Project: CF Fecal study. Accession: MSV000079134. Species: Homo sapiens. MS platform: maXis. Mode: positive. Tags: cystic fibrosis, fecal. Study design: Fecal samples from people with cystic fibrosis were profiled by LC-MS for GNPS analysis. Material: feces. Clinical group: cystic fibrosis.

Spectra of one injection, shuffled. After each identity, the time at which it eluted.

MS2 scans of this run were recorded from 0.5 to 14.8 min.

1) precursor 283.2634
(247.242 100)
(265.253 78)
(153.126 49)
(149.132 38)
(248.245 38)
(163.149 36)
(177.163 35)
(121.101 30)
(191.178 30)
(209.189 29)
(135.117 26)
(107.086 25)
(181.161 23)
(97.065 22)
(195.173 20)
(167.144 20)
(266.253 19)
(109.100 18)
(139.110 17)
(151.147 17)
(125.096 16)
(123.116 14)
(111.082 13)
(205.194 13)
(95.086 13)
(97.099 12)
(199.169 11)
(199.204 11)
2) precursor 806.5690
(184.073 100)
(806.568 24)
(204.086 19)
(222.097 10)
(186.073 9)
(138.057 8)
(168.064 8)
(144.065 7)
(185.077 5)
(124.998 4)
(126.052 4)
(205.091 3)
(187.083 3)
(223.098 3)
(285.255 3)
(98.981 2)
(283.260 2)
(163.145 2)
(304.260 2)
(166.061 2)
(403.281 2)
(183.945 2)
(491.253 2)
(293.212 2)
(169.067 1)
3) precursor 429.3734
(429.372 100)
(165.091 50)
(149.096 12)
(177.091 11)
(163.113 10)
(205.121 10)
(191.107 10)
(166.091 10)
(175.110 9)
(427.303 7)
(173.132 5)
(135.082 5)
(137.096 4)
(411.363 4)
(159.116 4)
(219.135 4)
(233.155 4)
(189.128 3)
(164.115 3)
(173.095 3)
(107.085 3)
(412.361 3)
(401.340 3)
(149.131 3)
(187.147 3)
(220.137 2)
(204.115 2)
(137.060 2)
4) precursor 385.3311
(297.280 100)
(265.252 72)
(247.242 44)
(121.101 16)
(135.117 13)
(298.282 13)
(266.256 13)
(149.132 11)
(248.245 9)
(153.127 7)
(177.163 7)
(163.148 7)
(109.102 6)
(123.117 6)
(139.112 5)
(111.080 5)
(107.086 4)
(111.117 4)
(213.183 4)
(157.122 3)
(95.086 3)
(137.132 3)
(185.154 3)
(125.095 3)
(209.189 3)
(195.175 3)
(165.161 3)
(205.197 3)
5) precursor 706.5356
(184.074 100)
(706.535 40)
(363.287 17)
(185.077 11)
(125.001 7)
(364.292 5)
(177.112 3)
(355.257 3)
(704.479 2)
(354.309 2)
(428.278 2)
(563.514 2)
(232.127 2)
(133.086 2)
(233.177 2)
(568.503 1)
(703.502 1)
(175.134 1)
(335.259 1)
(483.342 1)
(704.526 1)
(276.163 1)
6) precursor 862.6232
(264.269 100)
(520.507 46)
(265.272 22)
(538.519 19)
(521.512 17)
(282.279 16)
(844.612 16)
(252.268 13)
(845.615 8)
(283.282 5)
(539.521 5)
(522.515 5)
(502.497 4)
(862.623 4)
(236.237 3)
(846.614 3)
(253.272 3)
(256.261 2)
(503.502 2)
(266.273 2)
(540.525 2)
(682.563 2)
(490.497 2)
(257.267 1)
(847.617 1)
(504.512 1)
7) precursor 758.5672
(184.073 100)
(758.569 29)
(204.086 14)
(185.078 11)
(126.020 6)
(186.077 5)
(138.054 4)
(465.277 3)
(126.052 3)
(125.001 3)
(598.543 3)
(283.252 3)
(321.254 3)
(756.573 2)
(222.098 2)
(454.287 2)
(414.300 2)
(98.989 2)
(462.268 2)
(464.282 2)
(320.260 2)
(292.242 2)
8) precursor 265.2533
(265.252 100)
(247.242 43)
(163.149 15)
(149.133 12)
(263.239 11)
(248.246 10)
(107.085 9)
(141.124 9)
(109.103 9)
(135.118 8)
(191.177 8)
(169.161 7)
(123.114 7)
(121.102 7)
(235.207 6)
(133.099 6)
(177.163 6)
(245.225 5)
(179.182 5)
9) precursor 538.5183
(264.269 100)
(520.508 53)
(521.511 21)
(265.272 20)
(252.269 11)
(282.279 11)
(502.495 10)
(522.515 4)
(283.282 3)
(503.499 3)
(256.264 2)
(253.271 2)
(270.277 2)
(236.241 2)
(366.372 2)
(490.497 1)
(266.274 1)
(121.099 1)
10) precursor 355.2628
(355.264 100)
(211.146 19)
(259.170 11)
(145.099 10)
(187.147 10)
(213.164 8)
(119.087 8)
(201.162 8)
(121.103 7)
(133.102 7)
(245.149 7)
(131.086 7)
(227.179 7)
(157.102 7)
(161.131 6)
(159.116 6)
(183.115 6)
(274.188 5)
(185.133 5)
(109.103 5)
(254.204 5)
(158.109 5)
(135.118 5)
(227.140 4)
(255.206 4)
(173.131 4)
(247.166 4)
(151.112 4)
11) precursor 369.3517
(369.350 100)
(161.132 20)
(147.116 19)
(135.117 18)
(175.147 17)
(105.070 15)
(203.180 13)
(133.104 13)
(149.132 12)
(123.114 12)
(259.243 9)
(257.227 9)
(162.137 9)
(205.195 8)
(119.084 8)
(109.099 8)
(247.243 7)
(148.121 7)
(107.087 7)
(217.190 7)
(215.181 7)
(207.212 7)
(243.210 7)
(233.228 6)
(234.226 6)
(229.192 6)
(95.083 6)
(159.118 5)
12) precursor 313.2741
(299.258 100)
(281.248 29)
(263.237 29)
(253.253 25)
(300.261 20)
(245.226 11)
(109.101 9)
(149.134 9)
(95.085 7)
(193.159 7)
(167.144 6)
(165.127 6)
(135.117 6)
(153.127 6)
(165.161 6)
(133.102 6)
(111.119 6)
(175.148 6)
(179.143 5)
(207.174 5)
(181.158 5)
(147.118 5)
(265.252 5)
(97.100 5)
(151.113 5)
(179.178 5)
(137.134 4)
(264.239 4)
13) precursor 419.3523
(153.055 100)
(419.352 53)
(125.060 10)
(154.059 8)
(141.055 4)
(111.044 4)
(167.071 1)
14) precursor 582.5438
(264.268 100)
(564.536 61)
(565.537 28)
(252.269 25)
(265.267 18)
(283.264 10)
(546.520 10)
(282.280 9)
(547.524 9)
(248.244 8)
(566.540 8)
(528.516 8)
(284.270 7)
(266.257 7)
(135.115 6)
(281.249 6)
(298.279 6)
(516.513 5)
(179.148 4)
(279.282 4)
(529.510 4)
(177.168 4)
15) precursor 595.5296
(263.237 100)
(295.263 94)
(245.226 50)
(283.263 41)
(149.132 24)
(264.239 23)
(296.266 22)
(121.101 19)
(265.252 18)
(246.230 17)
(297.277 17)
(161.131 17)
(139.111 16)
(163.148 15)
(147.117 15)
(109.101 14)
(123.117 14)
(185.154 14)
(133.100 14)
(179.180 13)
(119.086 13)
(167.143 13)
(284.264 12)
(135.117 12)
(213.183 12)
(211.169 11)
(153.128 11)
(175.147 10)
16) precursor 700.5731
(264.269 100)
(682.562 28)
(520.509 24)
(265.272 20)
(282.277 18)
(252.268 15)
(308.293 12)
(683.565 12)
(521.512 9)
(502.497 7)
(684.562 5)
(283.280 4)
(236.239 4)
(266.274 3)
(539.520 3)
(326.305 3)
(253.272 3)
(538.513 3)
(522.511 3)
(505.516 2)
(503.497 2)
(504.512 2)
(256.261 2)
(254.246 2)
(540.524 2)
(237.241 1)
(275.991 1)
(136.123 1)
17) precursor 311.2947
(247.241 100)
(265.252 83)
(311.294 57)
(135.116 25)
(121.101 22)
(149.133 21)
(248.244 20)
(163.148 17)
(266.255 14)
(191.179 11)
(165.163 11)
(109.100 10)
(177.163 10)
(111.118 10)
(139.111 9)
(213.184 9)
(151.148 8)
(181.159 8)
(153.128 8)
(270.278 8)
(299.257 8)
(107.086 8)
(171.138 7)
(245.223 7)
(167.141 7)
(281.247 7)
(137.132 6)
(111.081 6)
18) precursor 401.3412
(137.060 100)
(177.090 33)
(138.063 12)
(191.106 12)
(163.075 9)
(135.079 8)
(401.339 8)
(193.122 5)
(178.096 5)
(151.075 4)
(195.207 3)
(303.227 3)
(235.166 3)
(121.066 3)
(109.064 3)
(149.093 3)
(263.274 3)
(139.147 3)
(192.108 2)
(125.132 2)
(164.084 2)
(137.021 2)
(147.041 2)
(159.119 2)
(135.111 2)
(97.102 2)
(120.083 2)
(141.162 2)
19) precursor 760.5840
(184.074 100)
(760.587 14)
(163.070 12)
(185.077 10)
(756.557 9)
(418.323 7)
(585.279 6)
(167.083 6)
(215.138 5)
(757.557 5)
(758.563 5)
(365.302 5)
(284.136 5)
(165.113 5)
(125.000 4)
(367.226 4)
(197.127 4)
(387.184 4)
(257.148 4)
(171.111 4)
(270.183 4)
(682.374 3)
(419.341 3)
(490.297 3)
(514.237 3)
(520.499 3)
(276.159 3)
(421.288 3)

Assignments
1 (283.2634): Composition C18H35O2+; not identified further. RT 10.26 min.
Peak assignments: 265.253 C18H33O+; 247.242 C18H31+; 209.189 C14H25O+; 205.194 C15H25+; 199.204 C13H27O+; 199.169 C12H23O2+; 195.173 C13H23O+; 167.144 C11H19O+; 153.126 C10H17O+; 151.147 C11H19+; 149.132 C11H17+; 139.110 C9H15O+; 135.117 C10H15+; 125.096 C8H13O+; 123.116 C9H15+; 121.101 C9H13+; 109.100 C8H13+; 107.086 C8H11+; 97.065 C6H9O+; 95.086 C7H11+
2 (806.5690): Fragments are those of a phosphatidylcholine. Mass fits PC 38:6, C46H80NO8P, as [M+H]+. RT 10.52 min.
Peak assignments: 806.568 C46H81NO8P+ precursor; 204.086 C8H14NO5+; 184.073 C5H15NO4P+; 144.065 C6H10NO3+
3 (429.3734): Composition C29H49O2+; not identified further. RT 12.25 min.
Peak assignments: 429.372 C29H49O2+ precursor; 411.363 C29H47O+; 401.340 C27H45O2+; 233.155 C15H21O2+; 205.121 C13H17O2+; 191.107 C12H15O2+; 189.128 C13H17O+; 187.147 C14H19+; 177.091 C11H13O2+; 175.110 C12H15O+; 173.132 C13H17+; 173.095 C12H13O+; 165.091 C10H13O2+; 159.116 C12H15+; 149.131 C11H17+; 149.096 C10H13O+; 137.096 C9H13O+; 137.060 C8H9O2+; 107.085 C8H11+
4 (385.3311): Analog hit: Methyl 12-hydroxyoctadecanoate | CCCCCCC(O)CCCCCCCCCCC(=O)OC | [M+H]+ | delta +70.0419 | +C4H6O. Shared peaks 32, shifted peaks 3. That gives C23H44O4 ([M+H]+). Treat the relationship as a lead only. RT 11.53 min.
Peak assignments: 297.280 C19H37O2+; 265.252 C18H33O+; 213.183 C13H25O2+; 209.189 C14H25O+; 195.175 C13H23O+; 185.154 C11H21O2+; 177.163 C13H21+; 163.148 C12H19+; 157.122 C9H17O2+; 153.127 C10H17O+; 149.132 C11H17+; 139.112 C9H15O+; 137.132 C10H17+; 135.117 C10H15+; 125.095 C8H13O+; 123.117 C9H15+; 121.101 C9H13+; 111.117 C8H15+; 111.080 C7H11O+; 109.102 C8H13+; 107.086 C8H11+; 95.086 C7H11+
5 (706.5356): [M+H]+ of PC 30:0, C38H76NO8P (rule-based lipid annotation). RT 10.61 min.
Peak assignments: 706.535 C38H77NO8P+ precursor; 363.287 C23H39O3+; 184.074 C5H15NO4P+; 125.001 C2H6O4P+
6 (862.6232): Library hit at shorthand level: Hex2Cer 18:1;O2/16:0 | C46H87NO13 | [M+H]+. (dihexosylceramide). RT 11.61 min.
Peak assignments: 862.623 C46H88NO13+ precursor; 844.612 C46H86NO12+; 682.563 C40H76NO7+; 538.519 C34H68NO3+; 520.507 C34H66NO2+; 504.512 C34H66NO+; 502.497 C34H64NO+; 490.497 C33H64NO+; 282.279 C18H36NO+; 264.269 C18H34N+; 256.261 C16H34NO+; 252.268 C17H34N+
7 (758.5672): Level 3: PC 34:2 | C42H80NO8P | [M+H]+. RT 11.55 min.
Peak assignments: 758.569 C42H81NO8P+ precursor; 204.086 C8H14NO5+; 184.073 C5H15NO4P+; 138.054 C7H8NO2+
8 (265.2533): Composition C18H33O+; not identified further. RT 10.14 min.
Peak assignments: 265.252 C18H33O+ precursor; 247.242 C18H31+; 235.207 C16H27O+; 177.163 C13H21+; 163.149 C12H19+; 149.133 C11H17+; 121.102 C9H13+; 107.085 C8H11+
9 (538.5183): Cer 18:1;O2/16:0, C34H67NO3, [M+H]+; ceramide by its class-specific fragments. RT 10.01 min.
Peak assignments: 520.508 C34H66NO2+; 502.495 C34H64NO+; 282.279 C18H36NO+; 264.269 C18H34N+; 252.269 C17H34N+
10 (355.2628): Composition C24H35O2+; not identified further. Possibly formed in the source. RT 12.87 min.
Peak assignments: 355.264 C24H35O2+ precursor; 259.170 C17H23O2+; 254.204 C19H26+•; 227.179 C17H23+; 213.164 C16H21+; 211.146 C16H19+; 187.147 C14H19+; 185.133 C14H17+; 183.115 C14H15+; 173.131 C13H17+; 161.131 C12H17+; 159.116 C12H15+; 158.109 C12H14+•; 157.102 C12H13+; 151.112 C10H15O+; 133.102 C10H13+; 131.086 C10H11+
11 (369.3517): Composition C27H45+; not identified further. Likely class: Steroids and steroid derivatives. RT 13.06 min.
Peak assignments: 369.350 C27H45+ precursor; 259.243 C19H31+; 257.227 C19H29+; 247.243 C18H31+; 243.210 C18H27+; 205.195 C15H25+; 203.180 C15H23+; 175.147 C13H19+; 161.132 C12H17+; 159.118 C12H15+; 149.132 C11H17+; 147.116 C11H15+; 135.117 C10H15+; 105.070 C8H9+
12 (313.2741): C19H37O3+; most likely C19H36O3 as [M+H]+. No structure assigned. Likely class: Fatty Acyls. RT 9.75 min.
Peak assignments: 299.258 C18H35O3+; 281.248 C18H33O2+; 265.252 C18H33O+; 263.237 C18H31O+; 253.253 C17H33O+; 245.226 C18H29+; 181.158 C12H21O+; 179.178 C13H23+; 167.144 C11H19O+; 165.127 C11H17O+; 153.127 C10H17O+; 135.117 C10H15+; 109.101 C8H13+; 97.100 C7H13+; 95.085 C7H11+
Structure candidates for C19H36O3 [M+H]+, most likely first: Methyl 10-oxooctadecanoate, CCCCCCCCC(=O)CCCCCCCCC(=O)OC, p=0.44; something else, p=0.56
13 (419.3523): C27H47O3+; most likely C27H46O3 as [M+H]+. No structure assigned. RT 12.13 min.
Peak assignments: 419.352 C27H47O3+ precursor; 153.055 C8H9O3+; 141.055 C7H9O3+; 125.060 C7H9O2+
Structure candidates for C27H46O3 [M+H]+, most likely first: CCCCCCCCCCCCCCCCCCCCC1=CC(=O)C=C(OC)C1=O (in silico), p=0.08; COc1c(O)cc(O)cc1CCC(C)CCCC(C)CCCC(C)CCC=C(C)C, p=0.04; something else, p=0.88
14 (582.5438): C36H72NO4+; most likely C36H71NO4 as [M+H]+. No structure assigned. Likely class: Sphingolipids. RT 11.93 min.
Peak assignments: 564.536 C36H70NO3+; 546.520 C36H68NO2+; 528.516 C36H66NO+; 516.513 C35H66NO+; 283.264 C18H35O2+; 282.280 C18H36NO+; 281.249 C18H33O2+; 264.268 C18H34N+; 252.269 C17H34N+
15 (595.5296): Composition C37H71O5+; not identified further. RT 10.44 min.
Peak assignments: 297.277 C19H37O2+; 295.263 C19H35O2+; 283.263 C18H35O2+; 265.252 C18H33O+; 263.237 C18H31O+; 245.226 C18H29+; 213.183 C13H25O2+; 211.169 C13H23O2+; 185.154 C11H21O2+; 179.180 C13H23+; 175.147 C13H19+; 167.143 C11H19O+; 163.148 C12H19+; 161.131 C12H17+; 153.128 C10H17O+; 149.132 C11H17+; 147.117 C11H15+; 139.111 C9H15O+; 135.117 C10H15+; 133.100 C10H13+; 123.117 C9H15+; 121.101 C9H13+; 119.086 C9H11+; 109.101 C8H13+
16 (700.5731): Fragments are those of a hexosylceramide. Mass fits HexCer 18:1;O2/16:0, C40H77NO8, as [M+H]+. Double-bond positions are not determined. RT 12.20 min.
Peak assignments: 682.562 C40H76NO7+; 520.509 C34H66NO2+; 502.497 C34H64NO+; 308.293 C20H38NO+; 282.277 C18H36NO+; 264.269 C18H34N+; 252.268 C17H34N+
17 (311.2947): C20H39O2+; most likely C20H38O2 as [M+H]+. No structure assigned. Likely class: Fatty Acyls. RT 9.98 min.
Peak assignments: 311.294 C20H39O2+ precursor; 281.247 C18H33O2+; 265.252 C18H33O+; 247.241 C18H31+; 213.184 C13H25O2+; 181.159 C12H21O+; 171.138 C10H19O2+; 165.163 C12H21+; 163.148 C12H19+; 153.128 C10H17O+; 151.148 C11H19+; 149.133 C11H17+; 139.111 C9H15O+; 137.132 C10H17+; 135.116 C10H15+; 121.101 C9H13+; 111.118 C8H15+; 111.081 C7H11O+; 109.100 C8H13+; 107.086 C8H11+
18 (401.3412): Composition C27H45O2+; not identified further. Likely class: Prenol lipids. RT 9.89 min.
Peak assignments: 401.339 C27H45O2+ precursor; 193.122 C12H17O2+; 191.106 C12H15O2+; 177.090 C11H13O2+; 163.075 C10H11O2+; 151.075 C9H11O2+; 137.060 C8H9O2+; 135.079 C9H11O+
Structure candidates for C27H44O2 [M+H]+, most likely first: CC(=CCCC1(C)CCc2cc(O)cc(C)c2O1)CCCC(C)CCCC(C)C, p=0.30; something else, p=0.70
19 (760.5840): Lipid: PC 34:1 (C42H82NO8P, [M+H]+). RT 10.43 min.
Peak assignments: 760.587 C42H83NO8P+ precursor; 365.302 C23H41O3+; 167.083 C6H16O3P+; 165.113 C7H17O4+; 125.000 C2H6O4P+
